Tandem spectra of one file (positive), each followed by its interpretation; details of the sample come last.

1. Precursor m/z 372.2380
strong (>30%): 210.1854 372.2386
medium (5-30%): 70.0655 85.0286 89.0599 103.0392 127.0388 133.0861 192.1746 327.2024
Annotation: Likely formula C19H33NO6 ([M+H]+, ion C19H34NO6+). (p = 0.91). Retention 2.2 min.
Annotated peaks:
- 70.0655 = C4H8N+
- 85.0286 = C4H5O2+
- 89.0599 = C4H9O2+
- 103.0392 = C4H7O3+
- 127.0388 = C6H7O3+
- 133.0861 = C6H13O3+
- 192.1746 = C13H22N+ (C6H12O6 lost)
- 210.1854 = C13H24NO+ (C6H10O5 lost)
- 372.2386 = C19H34NO6+ (precursor)

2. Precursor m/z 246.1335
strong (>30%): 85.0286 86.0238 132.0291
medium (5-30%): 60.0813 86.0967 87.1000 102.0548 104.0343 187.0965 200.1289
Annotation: acylcarnitine; CAR 4:1;O; C11H19NO5; [M+H]+. Only the carbons, unsaturation and extra oxygens of the chain are known. Retention 1.8 min.
Annotated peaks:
- 60.0813 = C3H10N+ (C8H10O5 lost)
- 85.0286 = C4H5O2+ (C7H15NO3 lost)
- 86.0238 = C3H4NO2+ (C8H16O3 lost)
- 86.0967 = C5H12N+ (C6H8O5 lost)
- 102.0548 = C4H8NO2+ (C7H12O3 lost)
- 104.0343 = C3H6NO3+ (C8H14O2 lost)
- 132.0291 = C4H6NO4+ (C7H14O lost)
- 187.0965 = C9H15O4+ (C2H5NO lost)
- 200.1289 = C10H18NO3+ (CH2O2 lost)

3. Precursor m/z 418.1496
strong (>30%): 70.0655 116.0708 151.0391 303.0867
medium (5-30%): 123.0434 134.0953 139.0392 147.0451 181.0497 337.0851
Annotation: Likely formula C21H23NO8 ([M+H]+, ion C21H24NO8+). Likely class: Flavonoids. (p = 0.95). Retention 1.9 min.
Annotated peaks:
- 70.0655 = C4H8N+
- 116.0708 = C5H10NO2+
- 123.0434 = C7H7O2+
- 139.0392 = C7H7O3+
- 147.0451 = C9H7O2+
- 151.0391 = C8H7O3+
- 181.0497 = C9H9O4+
- 303.0867 = C16H15O6+ (C5H9NO2 lost)
Ranked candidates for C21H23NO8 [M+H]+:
- O=C(O)C1CCCN1Cc1c(O)cc(O)c2c1OC(c1ccc(O)c(O)c1)C(O)C2 (in silico) (0.17)
- other (0.83)

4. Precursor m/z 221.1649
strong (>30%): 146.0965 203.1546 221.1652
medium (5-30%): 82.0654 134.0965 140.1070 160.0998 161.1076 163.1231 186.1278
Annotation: Composition C13H21N2O+; not identified further. (p = 0.96). Retention 1.6 min.
Annotated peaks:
- 82.0654 = C5H8N+ (C8H13NO lost)
- 134.0965 = C9H12N+ (C4H9NO lost)
- 140.1070 = C8H14NO+ (C5H7N lost)
- 146.0965 = C10H12N+ (C3H9NO lost)
- 160.0998 = C10H12N2+•
- 161.1076 = C10H13N2+ (C3H8O lost)
- 163.1231 = C10H15N2+ (C3H6O lost)
- 186.1278 = C13H16N+ (H2O + NH3 lost)
- 203.1546 = C13H19N2+ (H2O lost)
- 221.1652 = C13H21N2O+ (precursor)

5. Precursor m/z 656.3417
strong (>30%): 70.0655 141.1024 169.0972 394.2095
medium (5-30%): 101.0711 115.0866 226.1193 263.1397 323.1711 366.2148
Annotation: Likely formula C32H45N7O8 ([M+H]+, ion C32H46N7O8+). Likely class: Polypeptides. (p = 0.98). Retention 2.6 min.
Annotated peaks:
- 70.0655 = C4H8N+
- 101.0711 = C4H9N2O+
- 115.0866 = C5H11N2O+
- 141.1024 = C7H13N2O+
- 169.0972 = C8H13N2O2+
- 226.1193 = C10H16N3O3+
- 263.1397 = C14H19N2O3+
- 394.2095 = C18H28N5O5+
Ranked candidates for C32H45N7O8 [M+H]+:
- CC(N)C(=O)N1CCCC1C(=O)N1CCCC1C(=O)NC(CCC(N)=O)C(=O)N1CCCC1C(=O)NC(Cc1ccccc1)C(=O)O (in silico) (0.22)
- other (0.78)

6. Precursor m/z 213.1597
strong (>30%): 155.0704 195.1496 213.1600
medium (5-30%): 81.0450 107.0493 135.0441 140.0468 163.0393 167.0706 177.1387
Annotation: Likely formula C11H20N2O2 ([M+H]+, ion C11H21N2O2+). (p = 0.97). Retention 1.8 min.
Annotated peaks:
- 81.0450 = C4H5N2+ (C7H16O2 lost)
- 107.0493 = C7H7O+ (C4H14N2O lost)
- 177.1387 = C11H17N2+ (2 H2O lost)
- 195.1496 = C11H19N2O+ (H2O lost)
- 213.1600 = C11H21N2O2+ (precursor)

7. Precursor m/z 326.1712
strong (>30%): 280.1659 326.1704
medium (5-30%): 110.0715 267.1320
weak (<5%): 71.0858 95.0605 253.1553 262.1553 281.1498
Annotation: Likely formula C15H23N3O5 ([M+H]+, ion C15H24N3O5+). Likely class: Carboxylic acids and derivatives. (p = 0.79). Retention 1.6 min.
Annotated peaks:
- 71.0858 = C5H11+
- 95.0605 = C5H7N2+
- 110.0715 = C5H8N3+
- 262.1553 = C14H20N3O2+ (CH2O2 + H2O lost)
- 280.1659 = C14H22N3O3+ (CH2O2 lost)
- 326.1704 = C15H24N3O5+ (precursor)
Ranked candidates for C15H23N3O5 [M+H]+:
- O=C(O)CCCCCCCC(=O)NC(Cc1cnc[nH]1)C(=O)O (in silico) (0.20)
- other (0.80)

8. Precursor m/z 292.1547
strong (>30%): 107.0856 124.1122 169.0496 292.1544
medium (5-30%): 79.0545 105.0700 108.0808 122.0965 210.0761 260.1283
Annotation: Composition C16H22NO4+; not identified further. (p = 0.99). Retention 2.5 min.
Annotated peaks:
- 79.0545 = C6H7+
- 105.0700 = C8H9+ (C8H13NO4 lost)
- 107.0856 = C8H11+ (C8H11NO4 lost)
- 108.0808 = C7H10N+ (C9H12O4 lost)
- 122.0965 = C8H12N+ (C8H10O4 lost)
- 124.1122 = C8H14N+ (C8H8O4 lost)
- 169.0496 = C8H9O4+ (C8H13N lost)
- 210.0761 = C10H12NO4+ (C6H10 lost)
- 260.1283 = C15H18NO3+ (CH4O lost)
- 292.1544 = C16H22NO4+ (precursor)

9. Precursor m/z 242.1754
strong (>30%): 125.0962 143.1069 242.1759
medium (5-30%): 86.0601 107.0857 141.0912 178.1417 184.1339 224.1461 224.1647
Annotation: Best ion formula, uncertain: C13H24NO3+. (p = 0.53). Retention 1.5 min.
Annotated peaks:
- 86.0601 = C4H8NO+ (C9H16O2 lost)
- 107.0857 = C8H11+ (C5H13NO3 lost)
- 125.0962 = C8H13O+ (C5H11NO2 lost)
- 141.0912 = C8H13O2+ (C5H11NO lost)
- 143.1069 = C8H15O2+ (C5H9NO lost)
- 184.1339 = C10H18NO2+ (C3H6O lost)
- 224.1647 = C13H22NO2+ (H2O lost)
- 242.1759 = C13H24NO3+ (precursor)

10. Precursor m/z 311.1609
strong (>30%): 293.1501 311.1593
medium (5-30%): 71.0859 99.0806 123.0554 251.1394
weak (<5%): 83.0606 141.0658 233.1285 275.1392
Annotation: Composition C15H23N2O5+; not identified further. (p = 0.99). Retention 2.7 min.
Annotated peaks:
- 71.0859 = C5H11+
- 83.0606 = C4H7N2+
- 99.0806 = C6H11O+
- 123.0554 = C6H7N2O+ (C9H16O4 lost)
- 141.0658 = C6H9N2O2+ (C9H14O3 lost)
- 233.1285 = C13H17N2O2+ (C2H6O3 lost)
- 251.1394 = C13H19N2O3+ (C2H4O2 lost)
- 275.1392 = C15H19N2O3+ (2 H2O lost)
- 293.1501 = C15H21N2O4+ (H2O lost)
- 311.1593 = C15H23N2O5+ (precursor)

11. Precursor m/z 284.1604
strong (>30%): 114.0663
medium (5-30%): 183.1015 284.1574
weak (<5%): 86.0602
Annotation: Formula C13H21N3O4 ([M+H]+), rings plus double bonds: 5. No structure assigned. Retention 2.0 min.
Annotated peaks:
- 86.0602 = C4H8NO+ (C9H14N2O3 lost)
- 114.0663 = C4H8N3O+ (C9H14O3 lost)
- 183.1015 = C10H15O3+ (C3H7N3O lost)
- 284.1574 = C13H22N3O4+ (precursor)

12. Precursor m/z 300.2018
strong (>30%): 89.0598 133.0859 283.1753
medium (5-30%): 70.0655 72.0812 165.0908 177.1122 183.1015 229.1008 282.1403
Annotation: Composition C12H30NO7+; not identified further. Likely class: Organooxygen compounds. (p = 1.00). Retention 1.5 min.
Annotated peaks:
- 89.0598 = C4H9O2+
- 133.0859 = C6H13O3+ (C6H17NO4 lost)
- 165.0908 = C10H13O2+ (C2H17NO5 lost)
- 183.1015 = C10H15O3+ (C2H15NO4 lost)
- 283.1753 = C12H27O7+ (NH3 lost)

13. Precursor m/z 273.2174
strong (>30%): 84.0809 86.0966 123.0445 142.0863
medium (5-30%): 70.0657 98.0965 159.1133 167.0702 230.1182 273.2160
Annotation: Likely formula C14H28N2O3 ([M+H]+, ion C14H29N2O3+). (p = 0.85). Retention 1.1 min.
Annotated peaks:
- 70.0657 = C4H8N+
- 84.0809 = C5H10N+ (C9H19NO3 lost)
- 86.0966 = C5H12N+ (C9H17NO3 lost)
- 98.0965 = C6H12N+ (C8H17NO3 lost)
- 123.0445 = C7H7O2+ (C7H22N2O lost)
- 142.0863 = C7H12NO2+ (C7H17NO lost)
- 159.1133 = C7H15N2O2+ (C7H14O lost)
- 273.2160 = C14H29N2O3+ (precursor)

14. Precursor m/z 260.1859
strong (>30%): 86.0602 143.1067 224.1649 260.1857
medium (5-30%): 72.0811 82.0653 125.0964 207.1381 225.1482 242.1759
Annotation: Composition C13H26NO4+; not identified further. (p = 0.93). Retention 1.1 min.
Annotated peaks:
- 72.0811 = C4H10N+ (C9H16O4 lost)
- 82.0653 = C5H8N+ (C8H18O4 lost)
- 86.0602 = C4H8NO+ (C9H18O3 lost)
- 125.0964 = C8H13O+ (C5H13NO3 lost)
- 143.1067 = C8H15O2+ (C5H11NO2 lost)
- 207.1381 = C13H19O2+ (2 H2O + NH3 lost)
- 224.1649 = C13H22NO2+ (2 H2O lost)
- 225.1482 = C13H21O3+ (H2O + NH3 lost)
- 242.1759 = C13H24NO3+ (H2O lost)
- 260.1857 = C13H26NO4+ (precursor)

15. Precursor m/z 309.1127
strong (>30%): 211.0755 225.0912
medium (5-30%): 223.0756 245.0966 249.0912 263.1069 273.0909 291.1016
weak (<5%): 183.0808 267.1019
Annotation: Composition C19H17O4+; not identified further. (p = 1.00). Retention 2.6 min.
Annotated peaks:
- 211.0755 = C14H11O2+ (C5H6O2 lost)
- 223.0756 = C15H11O2+ (C4H6O2 lost)
- 225.0912 = C15H13O2+ (C4H4O2 lost)
- 245.0966 = C18H13O+ (CH2O2 + H2O lost)
- 249.0912 = C17H13O2+ (C2H4O2 lost)
- 263.1069 = C18H15O2+ (CH2O2 lost)
- 273.0909 = C19H13O2+ (2 H2O lost)
- 291.1016 = C19H15O3+ (H2O lost)

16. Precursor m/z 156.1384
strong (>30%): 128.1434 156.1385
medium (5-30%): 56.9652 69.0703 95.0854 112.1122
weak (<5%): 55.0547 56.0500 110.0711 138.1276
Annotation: Likely formula C9H17NO ([M+H]+, ion C9H18NO+). (p = 0.73). Retention 1.8 min.
Annotated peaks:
- 55.0547 = C4H7+ (C5H11NO lost)
- 69.0703 = C5H9+ (C4H9NO lost)
- 95.0854 = C7H11+ (C2H7NO lost)
- 112.1122 = C7H14N+ (C2H4O lost)
- 128.1434 = C8H18N+ (CO lost)
- 156.1385 = C9H18NO+ (precursor)

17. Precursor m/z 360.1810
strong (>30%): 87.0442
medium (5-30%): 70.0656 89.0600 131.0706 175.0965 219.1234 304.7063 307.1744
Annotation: The ion is best explained as C20H26NO5+. Retention 1.9 min.
Annotated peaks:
- 70.0656 = C4H8N+
- 87.0442 = C4H7O2+
- 131.0706 = C6H11O3+
- 175.0965 = C8H15O4+ (C12H11NO lost)
- 219.1234 = C10H19O5+ (C10H7N lost)

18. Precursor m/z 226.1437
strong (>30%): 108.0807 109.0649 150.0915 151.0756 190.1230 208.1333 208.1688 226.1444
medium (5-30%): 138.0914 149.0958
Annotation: Best ion formula, uncertain: C12H20NO3+. (p = 0.70). Retention 1.3 min.
Annotated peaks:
- 108.0807 = C7H10N+ (C5H10O3 lost)
- 109.0649 = C7H9O+ (C5H11NO2 lost)
- 138.0914 = C8H12NO+ (C4H8O2 lost)
- 149.0958 = C10H13O+ (C2H7NO2 lost)
- 150.0915 = C9H12NO+ (C3H8O2 lost)
- 151.0756 = C9H11O2+ (C3H9NO lost)
- 190.1230 = C12H16NO+ (2 H2O lost)
- 208.1333 = C12H18NO2+ (H2O lost)
- 226.1444 = C12H20NO3+ (precursor)

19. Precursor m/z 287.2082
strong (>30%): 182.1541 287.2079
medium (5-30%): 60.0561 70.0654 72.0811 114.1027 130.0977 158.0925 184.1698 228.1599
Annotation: Likely formula C13H26N4O3 ([M+H]+, ion C13H27N4O3+). Likely class: Carboxylic acids and derivatives. (p = 0.98). Retention 1.0 min.
Annotated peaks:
- 70.0654 = C4H8N+
- 72.0811 = C4H10N+
- 114.1027 = C5H12N3+ (C8H15NO3 lost)
- 130.0977 = C5H12N3O+ (C8H15NO2 lost)
- 158.0925 = C6H12N3O2+ (C7H15NO lost)
- 182.1541 = C11H20NO+ (C2H7N3O2 lost)
- 184.1698 = C11H22NO+ (C2H5N3O2 lost)
- 228.1599 = C12H22NO3+ (CH5N3 lost)
- 287.2079 = C13H27N4O3+ (precursor)

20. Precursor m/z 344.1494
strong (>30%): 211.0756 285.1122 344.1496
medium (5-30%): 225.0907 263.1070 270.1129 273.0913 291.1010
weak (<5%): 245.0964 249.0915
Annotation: Best ion formula, uncertain: C19H22NO5+. (p = 0.84). Retention 1.8 min.
Annotated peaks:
- 211.0756 = C14H11O2+ (C5H11NO3 lost)
- 225.0907 = C15H13O2+ (C4H9NO3 lost)
- 245.0964 = C18H13O+ (CH9NO4 lost)
- 249.0915 = C17H13O2+ (C2H9NO3 lost)
- 263.1070 = C18H15O2+ (CH7NO3 lost)
- 270.1129 = C16H16NO3+ (C3H6O2 lost)
- 273.0913 = C19H13O2+ (H9NO3 lost)
- 285.1122 = C17H17O4+ (C2H5NO lost)
- 291.1010 = C19H15O3+ (2 H2O + NH3 lost)
- 344.1496 = C19H22NO5+ (precursor)

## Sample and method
Species: Homo sapiens
Acquired on: Q Exactive
Study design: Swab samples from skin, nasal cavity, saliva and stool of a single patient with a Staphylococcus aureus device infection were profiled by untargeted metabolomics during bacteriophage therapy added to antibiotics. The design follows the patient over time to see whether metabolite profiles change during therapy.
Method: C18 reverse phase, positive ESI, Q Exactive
Material: saliva swab
Extract: methanol-water (4:1)
Time: day 4
Clinical group: Staphylococcus aureus device infection
Treatment: bacteriophage therapy with antibiotics
Project: Bacteriophage
Keywords: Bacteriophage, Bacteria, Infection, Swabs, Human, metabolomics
